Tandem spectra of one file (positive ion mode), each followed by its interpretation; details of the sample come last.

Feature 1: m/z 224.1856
[53.0026, 5] [C3HO+]
[53.0390, 16] [C4H5+]
[55.0546, 35] [C4H7+]
[56.0498, 11]
[57.0702, 100] [C4H9+]
[58.0654, 8]
[58.0736, 4]
[59.0494, 3]
[59.0607, 5]
[60.0811, 4]
[79.0543, 18] [C6H7+]
[83.0856, 4] [C6H11+]
[84.0444, 77]
[89.0597, 81] [C4H9O2+]
[90.0631, 3]
[91.0543, 29] [C7H7+]
[92.0575, 3]
[93.0700, 56] [C7H9+]
[94.0732, 5]
[95.0491, 3]
[101.0961, 3]
[103.0544, 5]
[105.0335, 5]
[107.0704, 3]
[119.0492, 5]
[121.0284, 5]
[121.0649, 4]
[149.0235, 14]
The ion is C10H26NO4+. Likely class: Organooxygen compounds. Observed at 9.8 min.

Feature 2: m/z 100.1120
[53.0389, 2]
[55.0545, 98] [C4H7+ (loss of C2H7N)]
[56.0579, 6]
[83.0855, 100] [C6H11+ (loss of NH3)]
[84.0889, 7]
[100.1120, 12] [C6H14N+ (precursor)]
The ion is C6H14N+. Likely class: Organonitrogen compounds. Observed at 10.2 min.

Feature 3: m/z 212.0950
[53.0026, 7] [C3HO+]
[58.0654, 84] [C3H8N+]
[59.0494, 28] [C3H7O+]
[70.0652, 8] [C4H8N+]
[72.0808, 100] [C4H10N+]
[73.0841, 5]
[84.0808, 5] [C5H10N+]
[86.0964, 6] [C5H12N+]
[88.0757, 26] [C4H10NO+]
[90.0914, 47] [C4H12NO+]
[98.9842, 4]
[112.1120, 2]
[123.0110, 92] [C3H7O3S+ (loss of C4H11NO)]
[124.0144, 2]
[130.9328, 3]
[141.0215, 5] [C3H9O4S+ (loss of C4H9N)]
[166.0532, 3]
[168.0689, 22] [C5H14NO3S+ (loss of C2H4O)]
[212.0951, 22] [C7H18NO4S+ (precursor)]
The ion is C7H18NO4S+. Likely class: Organic sulfonic acids and derivatives. Observed at 10.3 min.
Ranked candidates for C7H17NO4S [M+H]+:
  C[N+](C)(CCO)CCCS(=O)(=O)[O-]: 0.30
  none of these: 0.70

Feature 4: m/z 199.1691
[53.0025, 5] [C3HO+]
[55.0545, 30] [C4H7+]
[57.0702, 3]
[69.0699, 100] [C5H9+]
[70.0733, 5]
[74.0964, 4]
[83.0855, 22] [C6H11+]
[100.1120, 10]
The ion is C12H23O2+. Observed at 9.8 min.

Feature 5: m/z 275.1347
[55.0182, 4] [C3H3O+]
[55.0546, 6] [C4H7+]
[60.0559, 15]
[70.0652, 100] [C4H8N+]
[71.0492, 13] [C4H7O+]
[71.0686, 5]
[72.0445, 2]
[72.0809, 19] [C4H10N+]
[73.0285, 5] [C3H5O2+]
[84.0445, 8] [C4H6NO+]
[88.0758, 3]
[95.0605, 8] [C5H7N2+]
[96.0445, 4] [C5H6NO+]
[97.0761, 5] [C5H9N2+]
[98.0601, 7] [C5H8NO+]
[100.0393, 9] [C4H6NO2+]
[101.0234, 9] [C4H5O3+]
[112.0870, 8] [C5H10N3+]
[114.1027, 4] [C5H12N3+]
[115.0867, 4]
[116.0707, 8] [C5H10NO2+]
[130.0976, 5] [C5H12N3O+]
[138.0550, 4]
[152.0707, 6] [C8H10NO2+]
[207.0807, 3]
[219.0810, 2]
[235.0754, 3]
Ion C10H19N4O5+, likely [M+H]+ of C10H18N4O5; structure open. Likely class: Carboxylic acids and derivatives. Observed at 10.0 min.

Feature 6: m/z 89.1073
[70.0652, 13]
[72.0444, 2]
[72.0808, 100] [C4H10N+ (loss of NH3)]
[73.0841, 5]
Ion C4H13N2+, likely [M+H]+ of C4H12N2; structure open. Likely class: Organonitrogen compounds. Observed at 10.3 min.
Ranked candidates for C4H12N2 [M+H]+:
  Putrescine, NCCCCN: 0.45
  none of these: 0.55

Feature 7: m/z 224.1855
[53.0026, 4]
[53.0390, 13] [C4H5+]
[55.0546, 34] [C4H7+]
[57.0702, 100] [C4H9+]
[58.0654, 7]
[58.0735, 4]
[59.0494, 3]
[60.0811, 3]
[62.9820, 4]
[70.0653, 3]
[73.0649, 3]
[79.0543, 20] [C6H7+]
[83.0855, 3]
[84.0445, 12]
[89.0598, 83] [C4H9O2+]
[90.0632, 4]
[91.0543, 31] [C7H7+]
[92.0575, 4]
[93.0700, 44] [C7H9+]
[94.0732, 4]
[95.0491, 3]
[101.0961, 3]
[103.0544, 5]
[105.0335, 5]
[119.0495, 6]
[121.0284, 5]
[121.0649, 4]
[149.0235, 17]
Best structure, with high confidence: Triethylene glycol monobutyl ether, CCCCOCCOCCOCCO (C10H22O4, [M+NH4]+). Likely class: Organooxygen compounds. Observed at 10.0 min.
Ranked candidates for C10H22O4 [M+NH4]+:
  Triethylene glycol monobutyl ether, CCCCOCCOCCOCCO: 0.96
  none of these: 0.04

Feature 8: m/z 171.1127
[55.0546, 15] [C4H7+]
[56.0498, 2]
[57.0576, 3]
[67.0543, 2]
[68.0496, 2]
[72.0444, 38] [C3H6NO+ (loss of C5H9NO)]
[80.0495, 6] [C5H6N+ (loss of C3H9NO2)]
[83.0855, 8] [C6H11+ (loss of C2H4N2O2)]
[84.0444, 13] [C4H6NO+ (loss of C4H9NO)]
[84.0808, 9] [C5H10N+ (loss of C3H5NO2)]
[89.0709, 7] [C3H9N2O+ (loss of C5H6O)]
[92.0495, 2]
[93.0573, 6]
[98.9843, 2]
[108.0808, 17] [C7H10N+ (loss of CH5NO2)]
[125.1073, 100] [C7H13N2+ (loss of CH2O2)]
[126.0551, 3]
[126.1107, 8]
[130.9329, 7]
[134.0600, 17]
[135.0632, 3]
[148.9434, 5]
[152.0706, 4]
[154.0862, 4]
[171.1129, 9] [C8H15N2O2+ (precursor)]
Ion C8H15N2O2+, likely [M+H]+ of C8H14N2O2; structure open. Likely class: Carboxylic acids and derivatives. Observed at 10.3 min.

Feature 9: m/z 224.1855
[53.0026, 3]
[53.0389, 12] [C4H5+]
[55.0545, 35] [C4H7+]
[56.9651, 4]
[57.0701, 100] [C4H9+]
[58.0654, 6]
[58.0735, 6]
[73.0648, 3]
[79.0542, 15] [C6H7+]
[83.0854, 5] [C6H11+]
[84.0444, 3]
[84.0807, 10]
[89.0597, 71] [C4H9O2+]
[90.0630, 3]
[91.0542, 24] [C7H7+]
[93.0699, 35] [C7H9+]
[94.0733, 3]
[101.0961, 4] [C6H13O+]
[103.0542, 4]
[105.0335, 3]
[112.0504, 4]
[119.0491, 4]
[121.0284, 5]
[149.0233, 16]
[170.9251, 3]
Best structure, with high confidence: Triethylene glycol monobutyl ether, CCCCOCCOCCOCCO (C10H22O4, [M+NH4]+). Likely class: Organooxygen compounds. Observed at 10.2 min.
Ranked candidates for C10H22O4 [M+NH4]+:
  Triethylene glycol monobutyl ether, CCCCOCCOCCOCCO: 0.97
  none of these: 0.03

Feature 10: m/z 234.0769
[55.0546, 44] [C4H7+]
[57.0338, 9] [C3H5O+]
[57.0702, 39] [C4H9+]
[62.9293, 36]
[64.9274, 16]
[69.0336, 7] [C4H5O+]
[70.0653, 48] [C4H8N+]
[72.0808, 28] [C4H10N+]
[74.0600, 9] [C3H8NO+]
[75.0554, 23]
[76.0216, 9] [C2H6NS+]
[83.0491, 18] [C5H7O+]
[83.0856, 100] [C6H11+]
[84.0444, 15] [C4H6NO+]
[86.0236, 16] [C3H4NO2+]
[86.9086, 7]
[100.0505, 9]
[100.1121, 84] [C6H14N+]
[111.0441, 18] [C6H7O2+]
[130.0654, 10]
[131.0729, 19]
[143.0730, 22]
[144.9931, 7] [C3H6NaO3S+ (loss of C4H11NO)]
[159.0680, 55]
[174.0917, 26]
[184.0433, 16]
[187.8828, 80]
[189.8811, 69]
The ion is C7H17NNaO4S+. Another ion of the same compound would help confirm this. Observed at 9.9 min.

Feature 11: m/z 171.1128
[55.0546, 11] [C4H7+]
[56.0498, 9] [C3H6N+]
[57.0576, 3]
[70.0652, 3]
[72.0444, 33] [C3H6NO+ (loss of C5H9NO)]
[83.0855, 8] [C6H11+ (loss of C2H4N2O2)]
[84.0444, 100] [C4H6NO+ (loss of C4H9NO)]
[84.0808, 9] [C5H10N+ (loss of C3H5NO2)]
[85.0284, 5] [C4H5O2+ (loss of C4H10N2)]
[85.0477, 5]
[89.0709, 6] [C3H9N2O+ (loss of C5H6O)]
[93.0573, 5]
[98.0601, 4] [C5H8NO+ (loss of C3H7NO)]
[98.9843, 2]
[108.0808, 21] [C7H10N+ (loss of CH5NO2)]
[125.1073, 96] [C7H13N2+ (loss of CH2O2)]
[126.1106, 7]
[130.0500, 5]
[130.9328, 3]
[134.0600, 10]
[152.0706, 2]
[154.0863, 6] [C8H12NO2+ (loss of NH3)]
[171.1128, 10] [C8H15N2O2+ (precursor)]
Ion C8H15N2O2+, likely [M+H]+ of C8H14N2O2; structure open. Likely class: Carboxylic acids and derivatives. Observed at 9.9 min.
Ranked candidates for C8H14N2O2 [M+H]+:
  2-(2-cyanoethylamino)-3-methylbutanoic acid, CC(C)C(NCCC#N)C(=O)O: 0.07
  CC1=NCCCCC(C(=O)O)N1: 0.06
  none of these: 0.87

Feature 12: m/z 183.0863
[53.0390, 17] [C4H5+]
[55.0182, 5] [C3H3O+]
[55.0546, 14] [C4H7+]
[56.9651, 16]
[57.0338, 18] [C3H5O+]
[60.9579, 4]
[61.0286, 16] [C2H5O2+]
[69.0336, 100] [C4H5O+]
[70.0369, 6]
[71.0492, 4] [C4H7O+]
[71.0730, 4]
[73.0284, 3] [C3H5O2+]
[81.0336, 5] [C5H5O+]
[83.0491, 14] [C5H7O+]
[84.0444, 5]
[85.0284, 18] [C4H5O2+ (loss of C2H10O4)]
[86.0964, 8]
[87.0440, 3] [C4H7O2+ (loss of C2H8O4)]
[91.0542, 4]
[98.9842, 15]
[99.0440, 4] [C5H7O2+ (loss of CH8O4)]
[99.9704, 4]
[105.0335, 28]
[110.0713, 6]
[117.9810, 4]
[124.9998, 9]
[125.1074, 3]
[126.0775, 3]
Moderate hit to Mannitol, C(O)C(O)C(O)C(O)C(O)CO; C6H14O6 as [M+H]+. The formula is firmer than the structure. (Organic oxygen compounds / Organooxygen compounds). Observed at 10.2 min.

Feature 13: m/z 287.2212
[53.0025, 4]
[55.0545, 19] [C4H7+]
[57.0701, 2] [C4H9+]
[69.0699, 100] [C5H9+]
[70.0652, 6]
[70.0733, 6]
[83.0855, 4] [C6H11+]
[108.0556, 11]
[111.1168, 3] [C8H15+]
[136.0505, 9]
Tentative: 2,2,4-Trimethyl-1,3-pentadienol diisobutyrate (C16H30O4, [M+H]+), CC(C)C(=O)OCC(C)(C)C(OC(=O)C(C)C)C(C)C, or a close isomer. Belongs to Carboxylic acids and derivatives. Observed at 10.3 min.

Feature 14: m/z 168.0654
[53.0389, 9]
[57.0338, 4]
[62.9819, 6]
[65.0387, 7] [C5H5+]
[67.0543, 33] [C5H7+]
[79.0542, 7] [C6H7+ (loss of C2H3NO3)]
[81.0334, 3]
[83.0603, 8]
[93.0573, 5]
[94.0651, 93] [C6H8N+ (loss of C2H2O3)]
[95.0603, 3]
[95.0684, 7]
[96.0443, 5]
[106.0651, 24] [C7H8N+ (loss of CH2O3)]
[121.0283, 3]
[121.0504, 3]
[122.0599, 51] [C7H8NO+ (loss of CH2O2)]
[123.0633, 4]
[124.0868, 45]
[125.0344, 6]
[125.0901, 9]
[128.9533, 14]
[134.0599, 32]
[149.0232, 6]
[150.0548, 100] [C8H8NO2+ (loss of H2O)]
[151.0581, 10]
[152.0704, 8]
[168.0654, 15] [C8H10NO3+ (precursor)]
[M+H]+ of C8H9NO3. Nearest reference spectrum Pyridoxal, Cc1ncc(CO)c(C=O)c1O; the fit is partial, so an isomer is as likely. Class: Organoheterocyclic compounds > Pyridines and derivatives. Observed at 10.3 min.

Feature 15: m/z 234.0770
[55.0182, 8] [C3H3O+]
[57.0701, 3]
[60.0446, 8] [C2H6NO+]
[70.0651, 100] [C4H8N+]
[71.0491, 8] [C4H7O+]
[71.0685, 6]
[73.0284, 13] [C3H5O2+]
[84.0444, 16] [C4H6NO+]
[97.0760, 3]
[98.0600, 4] [C5H8NO+]
[100.0393, 2]
[101.0233, 12] [C4H5O3+]
[115.0865, 8]
[116.0706, 3]
[128.9533, 4]
[152.0705, 2]
[159.0678, 3]
[174.0912, 2]
[187.8828, 4]
[189.8808, 4]
The ion is C7H17NNaO4S+. Another ion of the same compound would help confirm this. Observed at 10.3 min.

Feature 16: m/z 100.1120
[55.0546, 100] [C4H7+ (loss of C2H7N)]
[56.0579, 5]
[83.0856, 100] [C6H11+ (loss of NH3)]
[84.0890, 7]
[100.1121, 11] [C6H14N+ (precursor)]
The ion is C6H14N+. Observed at 9.8 min.

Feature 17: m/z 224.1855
[53.0026, 5] [C3HO+]
[53.0389, 11] [C4H5+]
[55.0546, 39] [C4H7+]
[56.9651, 15]
[57.0702, 100] [C4H9+]
[58.0654, 3]
[58.0735, 5]
[79.0542, 12] [C6H7+]
[81.0335, 5] [C5H5O+]
[83.0855, 4]
[84.0444, 18]
[84.0808, 5]
[87.0442, 3]
[89.0597, 80] [C4H9O2+]
[90.0630, 4]
[91.0542, 24] [C7H7+]
[93.0699, 37] [C7H9+]
[101.0961, 3]
[103.0543, 4]
[105.0335, 4]
[119.0492, 4]
[121.0284, 5]
[121.0648, 4]
[142.0176, 10]
[149.0233, 14]
[150.0267, 3]
[160.0280, 12]
[170.9254, 4]
Best structure, with high confidence: Triethylene glycol monobutyl ether, CCCCOCCOCCOCCO (C10H22O4, [M+NH4]+). Likely class: Organooxygen compounds. Observed at 10.4 min.
Ranked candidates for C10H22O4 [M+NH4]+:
  Triethylene glycol monobutyl ether, CCCCOCCOCCOCCO: 0.95
  none of these: 0.05

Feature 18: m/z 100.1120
[53.0390, 2]
[55.0546, 98] [C4H7+ (loss of C2H7N)]
[56.0579, 5]
[83.0855, 100] [C6H11+ (loss of NH3)]
[84.0889, 8]
[100.1121, 11] [C6H14N+ (precursor)]
The ion is C6H14N+. Likely class: Organonitrogen compounds. Observed at 10.4 min.

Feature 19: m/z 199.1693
[53.0026, 4] [C3HO+]
[55.0546, 24] [C4H7+]
[56.9651, 2]
[57.0702, 2]
[61.0287, 2]
[67.0544, 3]
[69.0336, 15] [C4H5O+]
[69.0700, 100] [C5H9+]
[70.0652, 5]
[70.0733, 6]
[71.0492, 2]
[74.0964, 3]
[83.0492, 4]
[83.0855, 6] [C6H11+]
[85.0284, 4] [C4H5O2+]
The ion is C12H23O2+. Observed at 10.2 min.

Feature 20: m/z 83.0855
[53.0026, 3]
[53.0389, 3]
[55.0545, 100] [C4H7+ (loss of C2H4)]
[56.0498, 9]
[56.0579, 5]
[83.0855, 13] [C6H11+ (precursor)]
The ion is C6H11+. Observed at 9.9 min.

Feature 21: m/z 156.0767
[56.0498, 4] [C3H6N+]
[68.0496, 3] [C4H6N+ (loss of C2H4N2O2)]
[81.0448, 3] [C4H5N2+ (loss of C2H5NO2)]
[82.0526, 9]
[83.0603, 35] [C4H7N2+ (loss of C2H3NO2)]
[93.0447, 24] [C5H5N2+ (loss of CH5NO2)]
[95.0604, 10] [C5H7N2+ (loss of CH3NO2)]
[110.0713, 100] [C5H8N3+ histidine immonium]
[111.0746, 6]
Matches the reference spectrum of histidine. Formula C6H9N3O2, ion [M+H]+, structure NC(Cc1c[nH]cn1)C(=O)O. Belongs to Carboxylic acids and derivatives. Observed at 10.3 min.

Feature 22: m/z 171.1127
[55.0545, 12] [C4H7+]
[56.0497, 3]
[57.0576, 5]
[67.0543, 2]
[70.0652, 3]
[72.0444, 35] [C3H6NO+ (loss of C5H9NO)]
[80.0495, 2]
[83.0855, 10] [C6H11+ (loss of C2H4N2O2)]
[84.0444, 9] [C4H6NO+ (loss of C4H9NO)]
[84.0807, 9] [C5H10N+ (loss of C3H5NO2)]
[89.0708, 7] [C3H9N2O+ (loss of C5H6O)]
[92.0494, 2]
[93.0573, 7]
[98.9841, 9]
[108.0807, 19] [C7H10N+ (loss of CH5NO2)]
[124.0756, 3]
[125.1072, 100] [C7H13N2+ (loss of CH2O2)]
[126.1106, 8]
[130.9328, 5]
[134.0599, 17]
[135.0632, 2]
[148.9434, 5]
[152.0705, 3]
[154.0862, 6] [C8H12NO2+ (loss of NH3)]
[171.1126, 10] [C8H15N2O2+ (precursor)]
Ion C8H15N2O2+, likely [M+H]+ of C8H14N2O2; structure open. Likely class: Carboxylic acids and derivatives. Observed at 10.1 min.

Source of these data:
Source: Escherichia coli
Instrument: Exactive (Thermo Scientific)
Title: MetaboLights MTBLS464 - GNPS Untargeted Metabolomics To Ascertain Antibiotic Modes of Action
